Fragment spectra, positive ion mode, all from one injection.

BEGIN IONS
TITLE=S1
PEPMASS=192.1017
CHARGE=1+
106.067 5
107.049 8 C7H7O+ (C4H7NO lost)
107.074 17 C7H9N+•
108.081 16 C7H10N+ (C4H4O2 lost)
134.059 27
135.040 6
149.083 24 C9H11NO+•
150.092 55 C9H12NO+ (C2H2O lost)
174.093 6
192.103 100 C11H14NO2+ (precursor)
END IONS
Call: Ion formula C11H14NO2+; adduct and structure open. Class: Pyridines and derivatives. RT 2.7 min.

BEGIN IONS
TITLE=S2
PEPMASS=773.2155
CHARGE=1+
145.048 3
287.055 100 C15H11O6+
288.058 15
289.060 3
449.108 72 C21H21O11+
450.111 17
451.117 3
611.160 22 C27H31O16+ (C6H10O5 lost)
612.163 6
END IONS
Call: Ion formula C33H41O21+; adduct and structure open. Class: Flavonoids. RT 2.9 min.

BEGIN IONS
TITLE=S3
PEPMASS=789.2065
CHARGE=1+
145.052 4
303.050 100 C15H11O7+
304.053 14
305.052 2
465.104 21 C21H21O12+
466.107 8
END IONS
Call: Ion formula C33H41O22+; adduct and structure open. Class: Flavonoids. RT 3.2 min.

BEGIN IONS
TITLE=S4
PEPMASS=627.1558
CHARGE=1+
303.049 100 C15H11O7+
304.053 19
305.053 5
465.102 17 C21H21O12+ (C6H10O5 lost)
466.105 4
541.994 2
623.030 4
624.032 44
624.199 3
625.035 7
END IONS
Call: Ion formula C27H31O17+; adduct and structure open. Class: Flavonoids. RT 3.2 min.
Ranked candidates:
Delphinidin 3,5-diglucoside, OCC1OC(Oc2cc3c(OC4OC(CO)C(O)C(O)C4O)cc(O)cc3[o+]c2-c2cc(O)c(O)c(O)c2)C(O)C(O)C1O as [M]+ 0.13
q-Gal-glu, O=c1c(OC2OC(CO)C(O)C(O)C2O)c(-c2ccc(O)c(O)c2)oc2cc(OC3OC(CO)C(O)C(O)C3O)cc(O)c12 as [M+H]+ 0.08
not listed 0.79

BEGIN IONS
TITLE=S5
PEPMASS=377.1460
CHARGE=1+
172.087 14 C10H10N3+
173.091 3
198.067 2 C11H8N3O+ (C6H13NO5 lost)
200.015 6
200.081 5 C11H10N3O+ (C6H11NO5 lost)
216.078 9
243.088 100 C12H11N4O2+ (piece *n1c2nc(=O)[nH]c(=O)c-2nc2cc(C)c(C)cc21)
244.088 14
359.139 4
377.146 36 C17H21N4O6+ (precursor)
END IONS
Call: [M+H]+ of Riboflavin (C17H20N4O6); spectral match. Cc1cc2nc3c(=O)[nH]c(=O)nc-3n(CC(O)C(O)C(O)CO)c2cc1C. (Organoheterocyclic compounds / Pteridines and derivatives). RT 3.3 min.

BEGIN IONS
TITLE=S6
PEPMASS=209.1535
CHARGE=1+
91.055 25 C7H7+ (C6H14O2 lost)
95.050 26 C6H7O+ (C7H14O lost)
95.086 17 C7H11+ (C6H10O2 lost)
105.071 28
107.086 16 C8H11+ (C5H10O2 lost)
109.065 100 C7H9O+ (C6H12O lost)
119.084 18
121.101 19 C9H13+ (C4H8O2 lost)
125.097 17 C8H13O+ (C5H8O lost)
133.102 38 C10H13+ (C3H8O2 lost)
END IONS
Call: Ion formula C13H21O2+; adduct and structure open. RT 3.3 min.

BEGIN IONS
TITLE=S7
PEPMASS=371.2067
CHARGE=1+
107.086 11 C8H11+
109.065 16 C7H9O+
131.086 17 C10H11+
133.101 100 C10H13+
134.106 10
135.082 14
147.118 10 C11H15+
149.132 19 C11H17+
173.132 49 C13H17+ (C6H14O7 lost)
191.143 41 C13H19O+ (C6H12O6 lost)
END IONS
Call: Ion C19H31O7+, likely [M+H]+ of C19H30O7; structure open. Class: Prenol lipids. RT 3.3 min.

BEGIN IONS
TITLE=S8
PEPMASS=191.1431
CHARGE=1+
91.055 23
105.071 54 C8H9+ (C5H10O lost)
107.085 16 C8H11+ (C5H8O lost)
117.070 16 C9H9+ (C4H10O lost)
119.086 18 C9H11+ (C4H8O lost)
131.085 29 C10H11+ (C3H8O lost)
133.101 100 C10H13+ (C3H6O lost)
143.087 25
145.099 15
158.110 15 C12H14+•
END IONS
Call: Ion formula C13H19O+; adduct and structure open. RT 3.4 min.

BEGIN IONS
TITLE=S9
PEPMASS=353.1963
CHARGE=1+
107.085 75 C8H11+
119.086 26 C9H11+
121.101 19 C9H13+
133.100 29
135.080 18 C9H11O+
147.117 57 C11H15+
149.133 100 C11H17+
173.132 34 C13H17+ (C6H12O6 lost)
175.148 44 C13H19+ (C6H10O6 lost)
191.142 57 C13H19O+ (C6H10O5 lost)
END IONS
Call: Ion formula C19H29O6+; adduct and structure open. RT 3.4 min.

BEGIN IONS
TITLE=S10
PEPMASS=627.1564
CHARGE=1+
303.050 100 C15H11O7+
304.053 16
305.054 2
465.102 13 C21H21O12+ (C6H10O5 lost)
466.105 3
END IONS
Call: Ion formula C27H31O17+; adduct and structure open. Class: Flavonoids. RT 3.5 min.
Ranked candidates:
Delphinidin 3,5-diglucoside, OCC1OC(Oc2cc3c(OC4OC(CO)C(O)C(O)C4O)cc(O)cc3[o+]c2-c2cc(O)c(O)c(O)c2)C(O)C(O)C1O as [M]+ 0.12
q-Gal-glu, O=c1c(OC2OC(CO)C(O)C(O)C2O)c(-c2ccc(O)c(O)c2)oc2cc(OC3OC(CO)C(O)C(O)C3O)cc(O)c12 as [M+H]+ 0.08
not listed 0.80

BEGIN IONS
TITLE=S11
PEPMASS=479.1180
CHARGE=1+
133.086 4
302.044 6
317.008 2
317.065 100 C16H13O7+ (C6H10O5 lost)
318.068 22
END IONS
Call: Ion formula C22H23O12+; adduct and structure open. Class: Flavonoids. RT 3.6 min.

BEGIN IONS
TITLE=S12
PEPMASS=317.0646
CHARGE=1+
105.034 29 C7H5O+
149.060 100 C9H9O2+ (C7H4O5 lost)
150.062 10
153.019 14 C7H5O4+ (C9H8O3 lost)
229.050 5 C13H9O4+ (C3H4O3 lost)
257.042 5
274.044 11
285.042 5
302.042 24 C15H10O7+•
317.068 38 C16H13O7+ (precursor)
END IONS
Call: Ion formula C16H13O7+; adduct and structure open. Class: Flavonoids. Possibly formed in the source. RT 3.6 min.

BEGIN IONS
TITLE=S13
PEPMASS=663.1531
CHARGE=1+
317.064 13 C14H14NaO7+
338.047 6
339.048 9 C16H12NaO7+
409.044 8
501.102 85
502.106 23
517.066 9
535.074 9
622.028 21
663.154 100 C28H32NaO17+ (precursor)
END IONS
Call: Isorhamnetin-3,7-di-O-glucoside, COc1cc(-c2oc3cc(OC4OC(CO)C(O)C(O)C4O)cc(O)c3c(=O)c2OC2OC(CO)C(O)C(O)C2O)ccc1O or a close isomer (C28H32O17, [M+Na]+). Class: Flavonoids. RT 3.6 min.
Ranked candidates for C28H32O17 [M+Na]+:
Isorhamnetin-3,7-di-O-glucoside, COc1cc(-c2oc3cc(OC4OC(CO)C(O)C(O)C4O)cc(O)c3c(=O)c2OC2OC(CO)C(O)C(O)C2O)ccc1O 0.10
COc1ccc(-c2cc(=O)c3c(O)c(OC4OC(CO)C(O)C(O)C4O)c(O)c(OC4OC(CO)C(O)C(O)C4O)c3o2)cc1 0.05
COc1cc(-c2oc3cc(O)cc(O)c3c(=O)c2OC2OC(CO)C(O)C(O)C2O)ccc1OC1OC(CO)C(O)C(O)C1O 0.04
not listed 0.81

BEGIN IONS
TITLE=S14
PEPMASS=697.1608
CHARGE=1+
109.029 3
127.039 9 C6H7O3+
145.049 4 C6H9O4+
159.029 4
231.048 3
287.055 100 C15H11O6+
288.059 18
289.061 2
449.109 32 C21H21O11+
450.112 10
END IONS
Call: Ion C30H33O19+, likely [M+H]+ of C30H32O19; structure open. Class: Flavonoids. RT 3.7 min.
Ranked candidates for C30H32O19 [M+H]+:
O=C(O)CC(=O)OCC1OC(OCC2OC(Oc3c(-c4ccc(O)cc4)oc4cc(O)cc(O)c4c3=O)C(O)C(O)C2O)C(O)C(O)C1O (in silico) 0.09
O=C(O)CC(=O)OCC1OC(Oc2c(-c3ccc(OC4OC(CO)C(O)C(O)C4O)cc3)oc3cc(O)cc(O)c3c2=O)C(O)C(O)C1O (in silico) 0.04
Kaempferol 3-(6''-malonylglucoside)-7-glucoside, O=C(O)CC(=O)OCC1OC(Oc2c(-c3ccc(O)cc3)oc3cc(OC4OC(CO)C(O)C(O)C4O)cc(O)c3c2=O)C(O)C(O)C1O 0.04
not listed 0.83

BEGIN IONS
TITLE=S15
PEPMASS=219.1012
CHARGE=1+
115.054 38 C9H7+ (C4H8O3 lost)
128.062 33 C10H8+•
129.070 50 C10H9+ (C3H6O3 lost)
131.048 25
131.085 28 C10H11+ (C3H4O3 lost)
141.070 57 C11H9+ (C2H6O3 lost)
145.064 28
158.074 36 C11H10O+•
174.068 100 C11H10O2+•
189.090 30 C12H13O2+ (CH2O lost)
END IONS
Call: Ion formula C13H15O3+; adduct and structure open. RT 3.9 min.

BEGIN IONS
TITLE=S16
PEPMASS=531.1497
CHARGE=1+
137.060 22 C8H9O2+
147.047 10
175.039 23 C10H7O3+
201.055 100 C12H9O3+
305.081 12 C19H13O4+
325.104 16
326.108 11
337.105 24
355.115 40
356.124 10
END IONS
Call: Ion formula C26H27O12+; adduct and structure open. RT 3.9 min.

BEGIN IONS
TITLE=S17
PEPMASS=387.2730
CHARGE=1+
178.120 19 C9H17NNaO+
196.130 3
205.131 100 C10H18N2NaO+ (C10H18N2O lost)
206.135 12
223.143 2
END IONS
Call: Ion formula C20H36N4NaO2+; adduct and structure open. RT 4.1 min.

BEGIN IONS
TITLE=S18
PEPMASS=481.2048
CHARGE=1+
135.114 4
175.150 7
203.054 4
245.063 12 C8H14NaO7+
289.052 100 C9H14NaO9+ (C13H20O lost)
290.057 9
317.067 4
437.215 8 C21H34NaO8+ (CO2 lost)
463.198 9
481.206 36 C22H34NaO10+ (precursor)
END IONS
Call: Ion C22H34NaO10+, likely [M+Na]+ of C22H34O10; structure open. RT 4.2 min.

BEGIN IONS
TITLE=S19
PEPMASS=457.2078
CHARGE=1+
121.065 14 C8H9O+
121.102 7 C9H13+
135.116 11 C10H15+
147.117 31 C11H15+
149.132 16 C11H17+
173.133 10 C13H17+
191.143 100 C13H19O+
192.145 15
193.158 7 C13H21O+
211.170 7 C13H23O2+
END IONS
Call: Ion formula C22H33O10+; adduct and structure open. RT 4.4 min.

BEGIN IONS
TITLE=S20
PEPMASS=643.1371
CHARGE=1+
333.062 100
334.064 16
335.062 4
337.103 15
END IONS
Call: Ion formula C24H28N8NaO8S2+; adduct and structure open. RT 4.4 min.

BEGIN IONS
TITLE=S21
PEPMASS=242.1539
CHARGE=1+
84.083 18
112.076 100 C6H10NO+ (C10H10 lost)
128.062 57 C10H8+•
129.066 16
138.091 46 C8H12NO+ (C8H8 lost)
155.060 15
164.106 70 C10H14NO+ (C6H6 lost)
178.122 28 C11H16NO+ (C5H4 lost)
179.130 30 C11H17NO+•
242.156 20 C16H20NO+ (precursor)
END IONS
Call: Ion formula C16H20NO+; adduct and structure open. Class: Piperidines. RT 6.1 min.

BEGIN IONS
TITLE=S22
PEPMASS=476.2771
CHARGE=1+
81.071 8
95.086 15 C7H11+
107.085 5 C8H11+
119.087 5 C9H11+
121.101 10 C9H13+
133.101 5 C10H13+
135.118 7 C10H15+
304.264 6 C20H34NO+ (C3H9O6P lost)
335.259 100 C21H35O3+ (C2H8NO4P lost)
336.260 36
END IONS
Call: [M+H]+ of LPE 18:3, C23H42NO7P (rule-based lipid annotation). RT 6.4 min.

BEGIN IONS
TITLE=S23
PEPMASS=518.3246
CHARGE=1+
104.108 23 C5H14NO+
124.999 8 C2H6O4P+
184.074 100 C5H15NO4P+
185.076 9
258.107 3
335.256 3
500.313 4 C26H47NO6P+ (H2O lost)
518.325 18 C26H49NO7P+ (precursor)
END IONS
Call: Lipid: LPC 18:3 (C26H48NO7P, [M+H]+). RT 6.5 min.

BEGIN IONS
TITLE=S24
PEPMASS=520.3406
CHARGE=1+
86.096 2
104.108 19 C5H14NO+
125.001 6
184.073 100 C5H15NO4P+
185.078 6
258.110 3
337.276 4
502.329 4 C26H49NO6P+ (H2O lost)
520.341 24 C26H51NO7P+ (precursor)
END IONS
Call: lysophosphatidylcholine; LPC 18:2; C26H50NO7P; [M+H]+. Double-bond position and branching are not determined. RT 6.8 min.

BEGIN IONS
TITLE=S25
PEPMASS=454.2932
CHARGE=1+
155.010 8 C3H8O5P+
282.279 17 C18H36NO+ (C3H9O6P lost)
283.282 7
313.274 100 C19H37O3+ (C2H8NO4P lost)
314.278 32
315.279 5
END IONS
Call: lysophosphatidylethanolamine; LPE 16:0; C21H44NO7P; [M+H]+. RT 7.0 min.

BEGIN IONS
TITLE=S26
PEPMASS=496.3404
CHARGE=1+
86.097 5
104.107 21 C5H14NO+
124.999 7 C2H6O4P+
184.073 100 C5H15NO4P+
185.076 8
258.108 2
313.274 6 C19H37O3+ (C5H14NO4P lost)
478.328 5 C24H49NO6P+ (H2O lost)
494.567 2
496.341 24 C24H51NO7P+ (precursor)
END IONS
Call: Fragments are those of a lysophosphatidylcholine. Mass fits LPC 16:0, C24H50NO7P, as [M+H]+. Branching and the place of the chain on the backbone are not determined. RT 7.0 min.

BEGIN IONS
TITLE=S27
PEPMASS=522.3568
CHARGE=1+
86.096 4
104.106 19
124.995 4
184.073 100 C5H15NO4P+
185.076 11
258.114 3
339.287 5
504.342 4
522.355 16 C26H53NO7P+ (precursor)
END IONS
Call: LPC 18:1, C26H52NO7P, [M+H]+; lysophosphatidylcholine by its class-specific fragments. RT 7.2 min.

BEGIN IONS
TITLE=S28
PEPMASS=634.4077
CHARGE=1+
163.112 25 C11H15O+
181.122 22 C11H17O2+
224.163 11
239.236 7 C16H31O+
255.162 6
313.272 19
493.389 100 C30H53O5+ (C2H8NO4P lost)
494.393 37
495.397 10
634.414 19 C32H61NO9P+ (precursor)
END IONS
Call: Ion formula C32H61NO9P+; adduct and structure open. Class: Glycerophospholipids. RT 7.5 min.

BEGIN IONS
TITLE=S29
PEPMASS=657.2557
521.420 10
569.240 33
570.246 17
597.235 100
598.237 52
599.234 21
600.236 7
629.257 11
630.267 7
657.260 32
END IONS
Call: Not annotated. RT 7.8 min.

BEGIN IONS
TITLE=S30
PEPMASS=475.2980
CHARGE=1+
250.998 3
251.046 100 C12H12O4P+
252.049 11
269.056 5
307.109 93 C16H20O4P+ (C12H24 lost)
308.112 21
363.172 90 C20H28O4P+ (C8H16 lost)
364.177 23
419.234 12 C24H36O4P+ (C4H8 lost)
END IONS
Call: Ion C28H44O4P+, likely [M+H]+ of C28H43O4P; structure open. Class: Organic phosphoric acids and derivatives. RT 8.3 min.
Ranked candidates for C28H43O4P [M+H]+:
bis(2,4-ditert-butylphenyl) hydrogen phosphate, CC(C)(C)c1ccc(OP(=O)(O)Oc2ccc(C(C)(C)C)cc2C(C)(C)C)c(C(C)(C)C)c1 0.30
bis(2,6-ditert-butylphenyl) hydrogen phosphate, CC(C)(C)c1cccc(C(C)(C)C)c1OP(=O)(O)Oc1c(C(C)(C)C)cccc1C(C)(C)C 0.07
CC(C)(C)CC(C)(C)c1ccc(OP(=O)(O)Oc2ccc(C(C)(C)CC(C)(C)C)cc2)cc1 0.04
bis(3,5-ditert-butylphenyl) hydrogen phosphate, CC(C)(C)c1cc(OP(=O)(O)Oc2cc(C(C)(C)C)cc(C(C)(C)C)c2)cc(C(C)(C)C)c1 0.03
not listed 0.56

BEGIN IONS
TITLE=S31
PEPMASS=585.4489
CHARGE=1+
109.101 15 C8H13+
121.102 17 C9H13+
133.101 18 C10H13+
147.116 14
159.116 14 C12H15+
173.132 16 C13H17+
261.221 16 C18H29O+
307.227 31 C19H31O3+
335.257 27 C21H35O3+
585.450 100 C37H61O5+ (precursor)
END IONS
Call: Ion formula probably C37H61O5+. RT 8.8 min.

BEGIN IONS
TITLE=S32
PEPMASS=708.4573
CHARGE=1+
121.101 14 C9H13+
276.229 6
307.232 9
523.438 15
524.434 8
567.441 100 C37H59O4+ (C2H8NO4P lost)
568.445 53
569.442 7
578.523 8
579.527 26
END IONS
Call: Fragments are those of a phosphatidylethanolamine. Mass fits PE 34:6, C39H66NO8P, as [M+H]+. RT 9.3 min.

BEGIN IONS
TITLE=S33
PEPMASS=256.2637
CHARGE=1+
69.069 5 C5H9+ (C11H25NO lost)
70.069 7
81.069 3 C6H9+ (C10H25NO lost)
83.086 12 C6H11+ (C10H23NO lost)
84.082 20 C5H10N+ (C11H24O lost)
95.087 4
98.096 5 C6H12N+ (C10H22O lost)
168.178 4
238.255 19
256.263 100 C16H34NO+ (precursor)
END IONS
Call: Ion C16H34NO+, likely [M+H]+ of C16H33NO; structure open. RT 9.3 min.

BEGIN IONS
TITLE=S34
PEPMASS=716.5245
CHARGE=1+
95.086 3
239.239 4
263.237 6 C18H31O+
306.280 4 C20H36NO+
313.275 3
337.274 5 C21H37O3+
575.266 10
575.504 100 C37H67O4+ (C2H8NO4P lost)
576.506 50
577.511 10
END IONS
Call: Lipid: PE 34:2 (C39H74NO8P, [M+H]+). RT 9.3 min.

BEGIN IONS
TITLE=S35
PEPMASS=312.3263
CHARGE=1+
88.075 12 C4H10NO+
105.033 2
149.061 8
242.284 4 C16H36N+ (C4H6O lost)
312.326 100 C20H42NO+ (precursor)
END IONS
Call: Ion C20H42NO+, likely [M+H]+ of C20H41NO; structure open. RT 9.4 min.
Ranked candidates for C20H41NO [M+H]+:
N-hexadecylbutanamide, CCCCCCCCCCCCCCCCNC(=O)CCC 0.06
4-hexadecylmorpholine, CCCCCCCCCCCCCCCCN1CCOCC1 0.04
N-hexadecyl-2-methylpropanamide, CCCCCCCCCCCCCCCCNC(=O)C(C)C 0.04
not listed 0.86

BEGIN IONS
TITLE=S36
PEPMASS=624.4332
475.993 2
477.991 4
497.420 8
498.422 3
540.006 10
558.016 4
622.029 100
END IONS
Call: No annotation. RT 9.5 min.

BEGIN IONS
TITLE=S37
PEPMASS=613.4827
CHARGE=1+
133.101 9 C10H13+
135.117 10 C10H15+
147.117 9 C11H15+
259.205 12 C18H27O+
261.221 21 C18H29O+
335.258 39 C21H35O3+
336.260 11
337.272 14
595.471 16 C39H63O4+ (H2O lost)
613.483 100 C39H65O5+ (precursor)
END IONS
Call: Ion formula C39H65O5+; adduct and structure open. Class: Glycerolipids. RT 9.6 min.

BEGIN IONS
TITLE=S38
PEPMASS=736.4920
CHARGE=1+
121.103 4
135.117 5 C10H15+
236.149 3
261.221 7 C18H29O+
304.262 6
335.258 6 C21H35O3+
474.377 6
595.473 100 C39H63O4+ (C2H8NO4P lost)
596.476 41
597.481 10
END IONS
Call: [M+H]+ of PE 36:6, C41H70NO8P (rule-based lipid annotation). RT 9.7 min.

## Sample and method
Source given for the study: food metagenome
Instrument: maXis
Preparation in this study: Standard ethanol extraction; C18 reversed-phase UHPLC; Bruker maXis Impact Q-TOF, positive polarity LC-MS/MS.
Extract: ethanol
Material: arugula
Method: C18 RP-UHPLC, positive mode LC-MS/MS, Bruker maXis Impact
Title: GFOP - Food - Plate2 fruit vegetable
Keywords: Global FoodOmics, GFOP, Food, fruit, vegetable, microbiome
